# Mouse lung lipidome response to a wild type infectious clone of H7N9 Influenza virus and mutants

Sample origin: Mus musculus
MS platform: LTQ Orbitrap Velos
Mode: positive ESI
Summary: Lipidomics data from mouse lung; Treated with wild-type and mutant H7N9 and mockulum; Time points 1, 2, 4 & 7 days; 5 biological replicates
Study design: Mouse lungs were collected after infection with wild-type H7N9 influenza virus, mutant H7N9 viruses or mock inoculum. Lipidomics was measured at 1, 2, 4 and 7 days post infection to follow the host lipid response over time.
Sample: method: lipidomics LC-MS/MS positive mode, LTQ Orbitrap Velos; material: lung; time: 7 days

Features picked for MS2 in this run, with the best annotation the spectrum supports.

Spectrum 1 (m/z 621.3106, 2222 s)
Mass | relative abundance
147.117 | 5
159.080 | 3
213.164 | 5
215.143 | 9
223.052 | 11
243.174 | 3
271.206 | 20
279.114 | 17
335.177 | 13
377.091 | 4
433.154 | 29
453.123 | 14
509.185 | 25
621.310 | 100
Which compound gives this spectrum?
C33H51O7P2+; most likely C33H50O7P2 as [M+H]+. No structure assigned. Class: Benzene and substituted derivatives.
Peak formulas, by exact mass: 621.310 C33H51O7P2+ precursor | 509.185 C25H35O7P2+ | 453.123 C21H27O7P2+ | 433.154 C19H31O7P2+ | 377.091 C15H23O7P2+ | 335.177 C19H28O3P+ | 279.114 C15H20O3P+ | 271.206 C19H27O+ | 243.174 C17H23O+ | 223.052 C11H12O3P+ | 215.143 C15H19O+ | 213.164 C16H21+ | 159.080 C11H11O+ | 147.117 C11H15+
Candidates for C33H50O7P2 [M+H]+, with the chance of each: CC(C)(C)c1ccc(OP2OCC3(CO2)COP(=O)(Oc2ccc(C(C)(C)C)cc2C(C)(C)C)OC3)c(C(C)(C)C)c1 (0.30) | CC(C)(C)c1ccc(OP2(=O)OCC3(CO2)COP(=O)(c2ccc(C(C)(C)C)cc2C(C)(C)C)OC3)c(C(C)(C)C)c1 (in silico) (0.04) | not listed (0.66)

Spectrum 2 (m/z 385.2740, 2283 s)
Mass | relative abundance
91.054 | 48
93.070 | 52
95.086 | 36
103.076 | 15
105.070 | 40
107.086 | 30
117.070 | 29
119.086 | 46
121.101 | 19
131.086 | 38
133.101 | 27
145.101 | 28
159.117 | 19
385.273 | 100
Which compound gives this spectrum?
Composition C25H37O3+; not identified further.
Peak formulas, by exact mass: 385.273 C25H37O3+ precursor | 159.117 C12H15+ | 145.101 C11H13+ | 133.101 C10H13+ | 131.086 C10H11+ | 121.101 C9H13+ | 119.086 C9H11+ | 117.070 C9H9+ | 107.086 C8H11+ | 105.070 C8H9+ | 103.076 C5H11O2+ | 95.086 C7H11+ | 93.070 C7H9+ | 91.054 C7H7+

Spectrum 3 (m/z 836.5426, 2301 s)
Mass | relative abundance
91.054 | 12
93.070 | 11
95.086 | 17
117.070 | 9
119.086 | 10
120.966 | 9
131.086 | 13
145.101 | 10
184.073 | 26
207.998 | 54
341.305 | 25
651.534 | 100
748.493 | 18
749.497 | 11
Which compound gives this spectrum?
phosphatidylserine; PS 40:6; C46H78NO10P; [M+H]+. Only the total of carbons and double bonds is known.
Peak formulas, by exact mass: 748.493 C42H71NO8P+ (C4H8O2 lost) | 341.305 C21H41O3+ | 145.101 C11H13+ | 131.086 C10H11+ | 119.086 C9H11+ | 117.070 C9H9+ | 95.086 C7H11+ | 93.070 C7H9+ | 91.054 C7H7+

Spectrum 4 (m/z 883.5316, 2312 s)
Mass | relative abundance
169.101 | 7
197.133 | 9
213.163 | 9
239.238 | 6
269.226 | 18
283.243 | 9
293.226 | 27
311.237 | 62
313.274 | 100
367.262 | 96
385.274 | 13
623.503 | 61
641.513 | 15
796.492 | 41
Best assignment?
[M+H]+ of PI 38:6, C47H79O13P.
Peak formulas, by exact mass: 796.492 C43H73O11P+• | 385.274 C25H37O3+ | 313.274 C19H37O3+ | 311.237 C22H31O+ | 293.226 C22H29+ | 283.243 C21H31+ | 269.226 C20H29+ | 239.238 C16H31O+ | 197.133 C15H17+ | 169.101 C13H13+

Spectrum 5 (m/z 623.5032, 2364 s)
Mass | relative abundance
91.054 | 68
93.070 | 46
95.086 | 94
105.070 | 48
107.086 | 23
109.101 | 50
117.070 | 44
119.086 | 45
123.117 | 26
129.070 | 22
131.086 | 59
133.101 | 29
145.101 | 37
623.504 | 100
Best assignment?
Composition C41H67O4+; not identified further. Class: Glycerolipids.
Peak formulas, by exact mass: 623.504 C41H67O4+ precursor | 145.101 C11H13+ | 133.101 C10H13+ | 131.086 C10H11+ | 129.070 C10H9+ | 123.117 C9H15+ | 119.086 C9H11+ | 117.070 C9H9+ | 109.101 C8H13+ | 107.086 C8H11+ | 105.070 C8H9+ | 95.086 C7H11+ | 93.070 C7H9+ | 91.054 C7H7+

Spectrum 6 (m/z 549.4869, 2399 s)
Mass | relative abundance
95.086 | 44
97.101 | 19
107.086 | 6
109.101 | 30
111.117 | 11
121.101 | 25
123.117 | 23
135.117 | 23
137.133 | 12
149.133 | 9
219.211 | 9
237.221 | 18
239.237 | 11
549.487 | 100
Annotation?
C35H65O4+; most likely C35H66O5 as [M+H-H2O]+. No structure assigned. Class: Glycerolipids.
Peak formulas, by exact mass: 549.487 C35H65O4+ precursor | 239.237 C16H31O+ | 237.221 C16H29O+ | 219.211 C16H27+ | 149.133 C11H17+ | 137.133 C10H17+ | 135.117 C10H15+ | 123.117 C9H15+ | 121.101 C9H13+ | 111.117 C8H15+ | 109.101 C8H13+ | 107.086 C8H11+ | 97.101 C7H13+ | 95.086 C7H11+

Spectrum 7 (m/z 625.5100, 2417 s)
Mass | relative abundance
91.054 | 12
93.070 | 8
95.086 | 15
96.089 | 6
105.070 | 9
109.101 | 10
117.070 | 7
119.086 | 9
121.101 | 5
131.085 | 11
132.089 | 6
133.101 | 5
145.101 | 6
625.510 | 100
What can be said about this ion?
Level 4: C33H62F2N8O | [M+H]+.
Peak formulas, by exact mass: 625.510 C33H63F2N8O+ precursor | 145.101 C11H13+ | 133.101 C10H13+ | 131.085 C10H11+ | 121.101 C9H13+ | 119.086 C9H11+ | 117.070 C9H9+ | 109.101 C8H13+ | 105.070 C8H9+ | 95.086 C7H11+ | 93.070 C7H9+ | 91.054 C7H7+

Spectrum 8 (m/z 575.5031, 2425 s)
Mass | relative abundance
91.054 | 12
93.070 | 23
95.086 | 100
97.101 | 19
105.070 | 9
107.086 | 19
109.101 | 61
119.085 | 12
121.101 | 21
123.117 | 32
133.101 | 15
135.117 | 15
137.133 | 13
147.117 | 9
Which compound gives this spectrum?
Composition C37H67O4+; not identified further. Class: Glycerolipids.
Peak formulas, by exact mass: 147.117 C11H15+ | 137.133 C10H17+ | 135.117 C10H15+ | 133.101 C10H13+ | 123.117 C9H15+ | 121.101 C9H13+ | 119.085 C9H11+ | 109.101 C8H13+ | 107.086 C8H11+ | 105.070 C8H9+ | 97.101 C7H13+ | 95.086 C7H11+ | 93.070 C7H9+ | 91.054 C7H7+

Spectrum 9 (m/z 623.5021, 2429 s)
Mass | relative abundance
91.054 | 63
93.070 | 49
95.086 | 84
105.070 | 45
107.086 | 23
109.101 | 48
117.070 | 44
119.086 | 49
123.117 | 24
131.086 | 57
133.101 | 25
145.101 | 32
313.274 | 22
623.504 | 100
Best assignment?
C41H67O4+; most likely C41H68O5 as [M+H-H2O]+. No structure assigned. Class: Glycerolipids.
Peak formulas, by exact mass: 623.504 C41H67O4+ precursor | 313.274 C19H37O3+ | 145.101 C11H13+ | 133.101 C10H13+ | 131.086 C10H11+ | 123.117 C9H15+ | 119.086 C9H11+ | 117.070 C9H9+ | 109.101 C8H13+ | 107.086 C8H11+ | 105.070 C8H9+ | 95.086 C7H11+ | 93.070 C7H9+ | 91.054 C7H7+

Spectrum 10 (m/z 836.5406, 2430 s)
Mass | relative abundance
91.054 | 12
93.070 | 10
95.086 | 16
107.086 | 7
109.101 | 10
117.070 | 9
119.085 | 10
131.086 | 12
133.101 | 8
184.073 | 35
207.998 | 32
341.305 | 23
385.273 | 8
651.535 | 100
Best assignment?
[M+H]+ of PS 40:6, C46H78NO10P (rule-based lipid annotation).
Peak formulas, by exact mass: 341.305 C21H41O3+ | 133.101 C10H13+ | 131.086 C10H11+ | 119.085 C9H11+ | 117.070 C9H9+ | 109.101 C8H13+ | 107.086 C8H11+ | 95.086 C7H11+ | 93.070 C7H9+ | 91.054 C7H7+

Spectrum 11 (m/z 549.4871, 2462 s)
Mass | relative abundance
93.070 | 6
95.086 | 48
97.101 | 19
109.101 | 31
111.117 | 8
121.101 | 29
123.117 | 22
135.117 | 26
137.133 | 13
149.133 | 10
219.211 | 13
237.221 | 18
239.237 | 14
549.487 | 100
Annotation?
C35H65O4+; most likely C35H66O5 as [M+H-H2O]+. No structure assigned. Class: Glycerolipids.
Peak formulas, by exact mass: 549.487 C35H65O4+ precursor | 239.237 C16H31O+ | 237.221 C16H29O+ | 219.211 C16H27+ | 149.133 C11H17+ | 137.133 C10H17+ | 135.117 C10H15+ | 123.117 C9H15+ | 121.101 C9H13+ | 111.117 C8H15+ | 109.101 C8H13+ | 97.101 C7H13+ | 95.086 C7H11+ | 93.070 C7H9+

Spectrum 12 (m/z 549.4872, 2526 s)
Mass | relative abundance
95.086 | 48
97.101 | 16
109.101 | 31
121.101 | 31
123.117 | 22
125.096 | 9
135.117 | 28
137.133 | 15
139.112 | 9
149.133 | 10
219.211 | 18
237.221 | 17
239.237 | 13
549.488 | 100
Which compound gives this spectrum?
C35H65O4+; most likely C35H66O5 as [M+H-H2O]+. No structure assigned. Class: Glycerolipids.
Peak formulas, by exact mass: 549.488 C35H65O4+ precursor | 239.237 C16H31O+ | 237.221 C16H29O+ | 219.211 C16H27+ | 149.133 C11H17+ | 139.112 C9H15O+ | 137.133 C10H17+ | 135.117 C10H15+ | 125.096 C8H13O+ | 123.117 C9H15+ | 121.101 C9H13+ | 109.101 C8H13+ | 97.101 C7H13+ | 95.086 C7H11+
